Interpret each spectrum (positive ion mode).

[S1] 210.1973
70.0660=4.6 [C4H8N+] 72.0817=15.8 [C4H10N+] 88.1129=2.6
96.0816=8.9 [C6H10N+] 97.0769=4.2 [C5H9N2+] 98.0973=8.9 [C6H12N+]
100.1129=9.4 [C6H14N+] 110.0846=2.3 111.0925=6.7 [C6H11N2+ (loss of C6H13N)]
122.0971=5.8 [C8H12N+ (loss of C4H12N2)] 124.1126=2.7 137.1079=2.0
138.1159=2.5 139.1235=100.0 [C8H15N2+ (loss of C4H9N)] 140.1270=5.8
148.1126=2.3 149.0240=2.6 150.1283=4.3 [C10H16N+ (loss of C2H8N2)]
153.1391=15.7 [C9H17N2+ (loss of C3H7N)] 165.1392=18.7 [C10H17N2+ (loss of C2H7N)] 166.1452=3.2
167.1549=14.6 [C10H19N2+ (loss of C2H5N)] 193.1708=4.0 [C12H21N2+ (loss of NH3)] 210.1972=62.4 [C12H24N3+ precursor]
Assignment: Ion formula C12H24N3+; adduct and structure open. Confidence 0.98. RT 0.0 min.

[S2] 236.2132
70.0661=5.9 [C4H8N+] 72.0817=3.5 91.9327=2.2
98.0973=10.8 [C6H12N+] 113.0606=2.6 120.0815=2.6
122.0970=3.9 [C8H12N+] 124.1127=10.5 [C8H14N+] 136.1001=3.3
138.1283=2.3 139.1235=5.3 [C8H15N2+ (loss of C6H11N)] 148.1123=2.7
150.1281=6.1 [C10H16N+ (loss of C4H10N2)] 159.0658=6.2 165.1392=96.6 [C10H17N2+ (loss of C4H9N)]
166.1231=17.5 166.1428=8.2 167.1548=2.9
179.1550=9.3 [C11H19N2+ (loss of C3H7N)] 191.1553=7.7 [C12H19N2+ (loss of C2H7N)] 193.1707=55.0 [C12H21N2+ (loss of C2H5N)]
194.1743=6.1 236.2127=100.0 [C14H26N3+ precursor]
Assignment: Ion formula C14H26N3+; adduct and structure open. Confidence 0.90. RT 0.0 min.

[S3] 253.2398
59.0613=3.8 70.0661=23.7 [C4H8N+] 72.0817=70.7 [C4H10N+]
82.0659=5.9 [C5H8N+] 87.0926=10.6 [C4H11N2+] 96.0816=100.0 [C6H10N+]
97.0849=4.0 98.0973=16.0 [C6H12N+] 100.1127=4.5 [C6H14N+]
111.0924=23.0 [C6H11N2+] 113.1079=15.8 [C6H13N2+] 122.0970=5.8 [C8H12N+]
124.1126=31.5 [C8H14N+] 137.1079=40.6 [C8H13N2+] 139.1235=49.5 [C8H15N2+]
140.1076=5.1 140.1268=3.1 141.1390=5.6 [C8H17N2+]
153.1393=7.2 [C9H17N2+] 163.1235=3.9 165.1391=14.0 [C10H17N2+ (loss of C4H12N2)]
167.1549=5.4 [C10H19N2+ (loss of C4H10N2)] 180.1500=3.4 181.1707=3.1
182.1659=39.3 [C10H20N3+ (loss of C4H9N)] 183.1500=24.2 183.1684=3.8
193.1710=4.6 [C12H21N2+ (loss of C2H8N2)] 208.1807=7.2 [C12H22N3+ (loss of C2H7N)] 209.1640=2.1
210.1974=5.0 [C12H24N3+ (loss of C2H5N)] 236.2133=3.8 253.2396=54.8 [C14H29N4+ precursor]
Assignment: Ion formula probably C14H29N4+. This ion alone may not settle the call. Confidence 0.59. RT 0.1 min.

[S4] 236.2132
70.0660=4.9 [C4H8N+] 72.0814=2.4 98.0972=12.1 [C6H12N+]
113.0602=2.9 118.1232=2.5 120.0811=2.2
122.0969=5.3 [C8H12N+] 124.1127=12.2 [C8H14N+] 136.0996=3.3
138.1282=2.1 139.1234=2.9 148.1124=2.9
150.1283=6.4 [C10H16N+ (loss of C4H10N2)] 159.0656=11.4 165.1391=85.0 [C10H17N2+ (loss of C4H9N)]
166.1229=10.0 166.1431=8.9 167.1548=2.9
179.1549=9.2 [C11H19N2+ (loss of C3H7N)] 191.1552=8.0 [C12H19N2+ (loss of C2H7N)] 193.1707=57.8 [C12H21N2+ (loss of C2H5N)]
194.1738=5.8 236.2126=100.0 [C14H26N3+ precursor]
Assignment: Ion formula C14H26N3+; adduct and structure open. Confidence 0.90. RT 0.8 min.

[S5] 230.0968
56.0505=3.8 58.0660=3.8 60.0818=29.4 [C3H10N+]
68.0504=2.8 [C4H6N+] 69.0582=3.2 70.0661=8.6
81.0345=2.1 100.0224=4.6 [C4H6NS+] 100.0765=33.4
102.0558=21.8 114.0556=2.2 114.0918=3.9
116.0713=18.1 126.0921=3.8 127.0330=100.0 [C5H7N2S+]
128.0367=2.9 128.0714=4.2 142.0868=6.2
157.0978=7.6 171.0764=2.3 186.1067=49.8 [C8H16N3S+ (loss of CO2)]
187.1106=2.9 189.0958=2.1 203.1034=29.9
230.0965=17.7 [C9H16N3O2S+ precursor]
Assignment: Formula C9H15N3O2S, ion [M+H]+. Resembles Ergothioneine (c1(=S)[nH]cc(CC(C(=O)[O-])[N+](C)(C)C)[nH]1) but not peak for peak; possibly an isomer. Class: Organic acids and derivatives > Carboxylic acids and derivatives. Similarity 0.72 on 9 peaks. RT 1.6 min.

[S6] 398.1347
59.0614=14.4 71.0501=7.8 [C4H7O+] 74.0975=8.8
83.0501=18.5 [C5H7O+] 88.1128=9.9 99.0925=4.5
100.1130=16.2 101.0605=3.8 102.0922=11.0
127.0161=100.0 [C2H8O4P+] 179.0476=9.6 [C6H12O4P+] 197.0578=8.2 [C6H14O5P+]
227.0686=60.6 [C7H16O6P+] 227.0911=2.1 260.1862=5.9
353.0772=46.4 [C9H23O10P2+ (loss of C2H7N)]
Assignment: Likely formula C11H26O10P2 ([M+NH4]+, ion C11H30NO10P2+). Confidence 0.91. RT 1.8 min.
Possible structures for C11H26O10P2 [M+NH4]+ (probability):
- CCOP(=O)(OCC)OCC(CO)(CO)COP(=O)(OC)OC (in silico) (0.22)
- none of these (0.78)

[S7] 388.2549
59.0614=50.3 74.0974=17.9 85.0292=2.0
87.0449=6.8 [C4H7O2+] 88.1130=30.6 89.0606=100.0 [C4H9O2+]
90.0920=4.5 91.9324=2.3 102.1285=13.1
132.1394=7.5 133.0865=49.3 [C6H13O3+] 177.1127=18.1 [C8H17O4+]
283.1771=4.8 [C12H27O7+] 321.1321=2.5 371.2289=66.6 [C16H35O9+ (loss of NH3)]
372.2340=7.9 388.2600=2.3 [C16H38NO9+ precursor]
Assignment: Ion formula C16H38NO9+; adduct and structure open. Confidence 0.90. RT 1.8 min.

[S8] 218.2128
57.0708=1.6 [C4H9+] 70.0661=4.7 [C4H8N+] 71.0865=2.4 [C5H11+]
75.0449=2.5 [C3H7O2+] 88.0766=10.4 [C4H10NO+] 98.9762=1.3
102.0920=3.1 [C5H12NO+] 106.0870=6.8 [C4H12NO2+] 113.0604=0.6
116.9865=0.7 141.0007=0.8 142.1234=0.7
148.0760=1.7 156.1754=0.6 [C10H22N+ (loss of C2H6O2)] 158.0606=1.8
162.0918=0.5 174.0922=0.6 174.1862=0.6 [C10H24NO+ (loss of C2H4O)]
176.1074=1.4 186.0560=0.5 188.1072=0.7
189.1164=0.7 190.1232=1.8 200.2015=6.7 [C12H26NO+ (loss of H2O)]
202.1233=0.8 218.2121=100.0 [C12H28NO2+ precursor]
Assignment: Likely formula C12H27NO2 ([M+H]+, ion C12H28NO2+). Class: Organonitrogen compounds. Confidence 0.89. RT 1.9 min.
Possible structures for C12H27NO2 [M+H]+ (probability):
- 2-[2-hydroxyethyl(octyl)amino]ethanol, CCCCCCCCN(CCO)CCO (0.44)
- none of these (0.56)

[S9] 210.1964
70.0661=5.5 [C4H8N+] 72.0817=16.8 [C4H10N+] 96.0816=7.4 [C6H10N+]
97.0769=4.5 [C5H9N2+] 98.0972=8.0 [C6H12N+] 100.1129=8.1 [C6H14N+]
110.0846=2.2 111.0924=7.0 [C6H11N2+ (loss of C6H13N)] 122.0970=5.6 [C8H12N+ (loss of C4H12N2)]
124.1128=2.6 137.1078=2.4 138.1156=2.7
139.1234=100.0 [C8H15N2+ (loss of C4H9N)] 140.1269=5.5 148.1126=2.9
149.0239=3.4 150.1282=5.4 [C10H16N+ (loss of C2H8N2)] 153.1391=14.2 [C9H17N2+ (loss of C3H7N)]
165.1391=21.0 [C10H17N2+ (loss of C2H7N)] 166.1444=2.6 167.1549=12.4 [C10H19N2+ (loss of C2H5N)]
193.1708=6.0 [C12H21N2+ (loss of NH3)] 210.1971=61.3 [C12H24N3+ precursor]
Assignment: Likely formula C12H23N3 ([M+H]+, ion C12H24N3+). Confidence 0.86. RT 2.2 min.

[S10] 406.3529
57.0710=2.0 [C4H9+] 59.0612=1.6 70.0660=8.3 [C4H8N+]
71.0863=1.7 [C5H11+] 72.0814=1.4 [C4H10N+] 83.0499=1.4 [C5H7O+]
84.0815=2.1 [C5H10N+] 86.0971=1.6 [C5H12N+] 88.0764=3.2 [C4H10NO+]
89.0604=1.3 91.9302=1.3 102.0919=1.2
114.0919=1.2 132.1023=4.3 [C6H14NO2+] 146.1182=5.1 [C7H16NO2+]
176.1291=1.3 190.1442=1.3 212.2376=2.4 [C14H30N+]
238.2522=1.1 256.2643=8.4 [C16H34NO+] 257.2675=1.1
300.2906=33.1 [C18H38NO2+] 301.2945=4.8 344.3170=15.6 [C20H42NO3+ (loss of C2H6O2)]
345.3189=2.8 388.3437=1.3 406.3539=100.0 [C22H48NO5+ precursor]
Assignment: Ion formula C22H48NO5+; adduct and structure open. Class: Organonitrogen compounds. Confidence 0.98. RT 2.2 min.

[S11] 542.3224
59.0614=9.3 60.0816=2.2 67.0551=2.9
71.0864=2.0 81.0707=3.3 86.0973=19.9 [C5H12N+]
89.0605=2.5 95.0863=3.4 104.1077=100.0 [C5H14NO+]
105.1110=3.0 146.9822=20.9 [C2H5NaO4P+] 184.0746=2.2
337.2749=5.7 483.2500=47.9 [C23H41NaO7P+ (loss of C3H9N)] 484.2539=6.0
542.3237=61.3 [C26H50NNaO7P+ precursor]
Assignment: Likely formula C26H50NO7P ([M+Na]+, ion C26H50NNaO7P+). Class: Glycerophospholipids. Confidence 0.98. RT 3.3 min.

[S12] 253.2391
70.0661=29.2 [C4H8N+] 72.0817=93.6 [C4H10N+] 82.0658=7.0 [C5H8N+]
87.0926=12.9 [C4H11N2+] 91.9323=10.3 96.0816=100.0 [C6H10N+]
98.0973=18.2 [C6H12N+] 100.1127=6.1 [C6H14N+] 103.0759=5.6
109.0766=6.7 [C6H9N2+] 110.0970=3.3 111.0925=31.0 [C6H11N2+]
113.1082=16.0 [C6H13N2+] 116.1440=6.3 [C7H18N+] 122.0969=8.9 [C8H12N+]
124.1127=31.7 [C8H14N+] 125.1075=7.0 [C7H13N2+] 137.1078=54.6 [C8H13N2+]
139.1234=59.0 [C8H15N2+] 140.1075=11.0 150.1285=6.1 [C10H16N+]
153.1394=9.8 [C9H17N2+] 163.1229=3.4 164.1071=5.4
165.1394=17.3 [C10H17N2+ (loss of C4H12N2)] 167.1550=6.7 [C10H19N2+ (loss of C4H10N2)] 180.1496=8.1 [C10H18N3+ (loss of C4H11N)]
182.1658=37.1 [C10H20N3+ (loss of C4H9N)] 183.1501=42.3 193.1713=3.3
208.1814=10.0 [C12H22N3+ (loss of C2H7N)] 209.1653=5.2 209.1847=5.3
210.1973=6.3 [C12H24N3+ (loss of C2H5N)] 236.2123=7.3 [C14H26N3+ (loss of NH3)] 253.2400=45.7 [C14H29N4+ precursor]
Assignment: Ion formula probably C14H29N4+. This ion alone may not settle the call. Confidence 0.62. RT 3.7 min.

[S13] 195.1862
58.0661=3.5 68.0504=2.1 70.0660=11.3 [C4H8N+]
72.0817=11.0 [C4H10N+] 79.0550=3.0 81.0708=8.8 [C6H9+]
86.0973=2.0 87.0925=8.3 [C4H11N2+] 89.0608=2.8
95.0863=2.4 96.0816=6.1 [C6H10N+ (loss of C6H13N)] 98.0972=67.4 [C6H12N+ (loss of C6H11N)]
99.1006=3.1 109.0767=5.8 [C6H9N2+ (loss of C6H14)] 110.0972=7.1 [C7H12N+ (loss of C5H11N)]
111.0924=4.4 [C6H11N2+ (loss of C6H12)] 116.9687=2.0 124.0879=2.0
124.1127=100.0 [C8H14N+ (loss of C4H9N)] 125.1079=10.7 [C7H13N2+ (loss of C5H10)] 125.1162=6.2
135.0447=5.3 135.1049=7.1 136.0479=2.5
137.1078=10.8 [C8H13N2+ (loss of C4H10)] 139.1237=5.0 [C8H15N2+ (loss of C4H8)] 150.1282=53.4 [C10H16N+ (loss of C2H7N)]
151.1227=2.3 151.1335=4.8 152.1185=2.2
152.1439=20.2 [C10H18N+ (loss of C2H5N)] 153.1476=2.2 155.1186=2.1
195.1864=11.3 [C12H23N2+ precursor]
Assignment: Ion formula C12H23N2+; adduct and structure open. Confidence 0.98. RT 3.7 min.

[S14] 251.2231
70.0661=26.1 [C4H8N+] 72.0817=16.3 [C4H10N+] 96.0813=8.0 [C6H10N+]
98.0973=11.1 [C6H12N+] 100.1127=2.5 [C6H14N+] 103.0759=2.1
109.0762=2.1 110.0972=2.2 111.0926=11.8 [C6H11N2+]
113.1078=7.4 [C6H13N2+] 122.0968=2.9 [C8H12N+] 123.0922=2.3
124.1123=5.2 [C8H14N+] 135.0921=2.5 137.1079=24.2 [C8H13N2+]
139.1235=34.7 [C8H15N2+] 150.1282=2.5 [C10H16N+] 151.1234=5.2 [C9H15N2+]
153.1033=2.0 154.1345=4.7 [C8H16N3+ (loss of C6H11N)] 163.1233=7.8 [C10H15N2+ (loss of C4H12N2)]
165.1393=31.2 [C10H17N2+ (loss of C4H10N2)] 166.1348=5.9 [C9H16N3+ (loss of C5H11N)] 167.1541=5.3 [C10H19N2+ (loss of C4H8N2)]
179.1555=10.6 [C11H19N2+ (loss of C3H8N2)] 180.1498=23.6 [C10H18N3+ (loss of C4H9N)] 181.1340=8.1
182.1654=9.9 [C10H20N3+ (loss of C4H7N)] 193.1714=21.4 [C12H21N2+ (loss of C2H6N2)] 194.1743=5.1
206.1661=8.2 [C12H20N3+ (loss of C2H7N)] 207.1487=2.6 208.1816=62.4 [C12H22N3+ (loss of C2H5N)]
209.1847=7.3 234.1975=2.9 [C14H24N3+ (loss of NH3)] 251.2239=100.0 [C14H27N4+ precursor]
Assignment: Ion formula probably C14H27N4+. Confidence 0.54. RT 4.0 min.

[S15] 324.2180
57.0705=5.5 [C4H9+] 59.0612=5.4 70.0659=26.0
72.0817=37.5 91.9320=5.3 98.0969=10.3
114.0921=6.1 122.0971=6.1 124.1120=9.9
139.1237=9.1 140.1079=5.5 149.0239=100.0 [C8H5O3+]
199.0914=6.0 199.1091=5.6 205.0863=24.3
210.1965=6.6 279.1582=6.1 307.1935=5.9 [C18H27O4+ (loss of NH3)]
308.2195=5.4
Assignment: Ion formula C18H30NO4+; adduct and structure open. Class: Benzene and substituted derivatives. Confidence 0.92. RT 4.0 min.

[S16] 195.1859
58.0661=3.0 70.0661=8.4 [C4H8N+] 72.0817=11.5 [C4H10N+]
79.0551=2.4 81.0708=7.6 [C6H9+] 86.0971=2.3
87.0926=5.9 [C4H11N2+] 95.0864=2.4 96.0816=5.6 [C6H10N+ (loss of C6H13N)]
98.0972=67.2 [C6H12N+ (loss of C6H11N)] 99.1006=3.8 109.0768=5.3 [C6H9N2+ (loss of C6H14)]
110.0971=6.8 [C7H12N+ (loss of C5H11N)] 111.0925=4.4 [C6H11N2+ (loss of C6H12)] 123.0924=2.1
124.1127=100.0 [C8H14N+ (loss of C4H9N)] 125.1078=10.2 [C7H13N2+ (loss of C5H10)] 125.1161=6.8
135.0446=2.3 135.1048=6.0 137.1078=9.6 [C8H13N2+ (loss of C4H10)]
139.1232=4.2 [C8H15N2+ (loss of C4H8)] 150.1283=51.1 [C10H16N+ (loss of C2H7N)] 151.1230=2.7
151.1335=5.1 152.1183=3.1 152.1439=20.3 [C10H18N+ (loss of C2H5N)]
153.1025=3.3 153.1391=2.4 155.1181=2.3
195.1863=11.7 [C12H23N2+ precursor]
Assignment: Ion formula C12H23N2+; adduct and structure open. Confidence 0.98. RT 4.1 min.

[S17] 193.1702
58.0660=8.1 [C3H8N+] 70.0660=4.1 [C4H8N+] 72.0817=5.1 [C4H10N+]
81.0704=2.5 91.9290=3.8 93.0703=2.6
96.0814=4.2 [C6H10N+ (loss of C6H11N)] 98.0974=4.7 [C6H12N+ (loss of C6H9N)] 107.0861=2.4
108.0811=3.1 120.0811=2.1 122.0972=21.7 [C8H12N+ (loss of C4H9N)]
123.0919=2.2 124.1122=2.5 135.0445=26.0
135.1043=2.8 135.1168=3.1 136.1124=4.4 [C9H14N+ (loss of C3H7N)]
137.1076=5.3 [C8H13N2+ (loss of C4H8)] 138.1282=4.9 [C9H16N+ (loss of C3H5N)] 148.1125=28.0 [C10H14N+ (loss of C2H7N)]
149.1171=2.2 150.0267=2.6 150.1282=100.0 [C10H16N+ (loss of C2H5N)]
151.1226=3.4 151.1335=5.6 152.1438=65.5 [C10H18N+ (loss of C2H3N)]
153.1469=3.7 159.1174=4.6 176.1430=3.2
193.1707=67.4 [C12H21N2+ precursor]
Assignment: Ion formula probably C12H21N2+. Confidence 0.69. RT 4.7 min.

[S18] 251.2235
70.0661=27.7 [C4H8N+] 72.0817=26.4 [C4H10N+] 96.0817=11.3 [C6H10N+]
98.0972=17.3 [C6H12N+] 109.0766=6.8 [C6H9N2+] 111.0925=14.5 [C6H11N2+]
113.1081=7.4 [C6H13N2+] 122.0972=8.0 [C8H12N+] 123.0924=2.4 [C7H11N2+]
124.1126=6.2 [C8H14N+] 125.1080=4.4 [C7H13N2+] 132.1391=4.0
133.1422=5.1 135.0922=5.1 [C8H11N2+] 136.1126=4.1 [C9H14N+]
137.1078=27.6 [C8H13N2+] 138.0920=2.4 139.1235=40.2 [C8H15N2+]
150.1282=4.8 [C10H16N+] 151.1234=6.9 [C9H15N2+] 154.1344=5.8 [C8H16N3+ (loss of C6H11N)]
163.1235=8.9 [C10H15N2+ (loss of C4H12N2)] 165.1391=29.9 [C10H17N2+ (loss of C4H10N2)] 166.1342=3.9 [C9H16N3+ (loss of C5H11N)]
167.1548=4.6 [C10H19N2+ (loss of C4H8N2)] 179.1544=14.9 [C11H19N2+ (loss of C3H8N2)] 180.1499=29.8 [C10H18N3+ (loss of C4H9N)]
181.1342=10.1 182.1658=6.9 [C10H20N3+ (loss of C4H7N)] 193.1709=16.8 [C12H21N2+ (loss of C2H6N2)]
206.1661=8.5 [C12H20N3+ (loss of C2H7N)] 208.1817=56.6 [C12H22N3+ (loss of C2H5N)] 209.1661=2.4
209.1848=6.1 234.1970=5.8 [C14H24N3+ (loss of NH3)] 251.2239=100.0 [C14H27N4+ precursor]
Assignment: Ion formula probably C14H27N4+. Confidence 0.54. RT 5.4 min.

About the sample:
Source: Homo sapiens
Acquired on: Q-Exactive
Preparation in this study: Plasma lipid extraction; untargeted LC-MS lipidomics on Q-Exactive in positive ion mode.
Material: plasma
Method: positive mode LC-MS, Q-Exactive
Clinical group: normal control
Project: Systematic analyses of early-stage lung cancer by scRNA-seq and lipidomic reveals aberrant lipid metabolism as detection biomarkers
